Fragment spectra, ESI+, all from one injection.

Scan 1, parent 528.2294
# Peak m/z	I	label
246.1339	1000	C11H20NO5+
200.1293	394	C10H18NO3+
228.1224	152	C11H18NO4+
247.1369	138
218.1370	118
97.0285	91	C5H5O2+
115.0402	84
201.1325	81
210.1124	73	C11H16NO3+
464.2134	68	C20H34NO11+ (loss of CH2O2 + H2O)
131.0579	62
85.0286	60	C4H5O2+
132.1024	51	C6H14NO2+
510.2187	48	C21H36NO13+ (loss of H2O)
Identity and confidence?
The ion is C21H38NO14+. Retention 58 s.

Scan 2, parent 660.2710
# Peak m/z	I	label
246.1333	1000
200.1270	186
218.1369	116
378.1786	93
97.0305	91	C2H6FO3+
264.1492	90
115.0396	77	C5H7O3+
228.1241	72
523.7383	64
247.1386	57
210.1110	55
642.2637	53	C29H34F2N9O6+ (loss of H2O)
219.1412	51
182.1209	49	C5H14F2N5+
Which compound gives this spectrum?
Formula C29H35F2N9O7 ([M+H]+), rings plus double bonds: 16. No structure assigned. Retention 61 s.

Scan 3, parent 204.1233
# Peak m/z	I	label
158.1174	1000	C8H16NO2+ (loss of CH2O2)
98.0966	662	C6H12N+
159.1212	224
84.0821	202
116.1072	149	C6H14NO+ (loss of C3H4O3)
110.0739	116
120.0811	110	C8H10N+ (loss of CH8O4)
108.0799	105
90.0542	82	C3H8NO2+
84.0439	59	C4H6NO+
121.0823	59
96.0378	58
128.0982	58
116.0707	55	C5H10NO2+ (loss of C4H8O2)
Annotation?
The ion is C9H18NO4+. Likely class: Carboxylic acids and derivatives. Retention 64 s.

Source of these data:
Source: Prevotella amnii
Mass spectrometer: maXis
Material: bacterial culture
Method: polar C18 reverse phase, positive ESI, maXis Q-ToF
Extract: methanol
Strain: Prevotella amnii CRIS 21A_A
Time: 72 h anaerobic incubation
Medium: fecal culture medium with bile salts
Dataset: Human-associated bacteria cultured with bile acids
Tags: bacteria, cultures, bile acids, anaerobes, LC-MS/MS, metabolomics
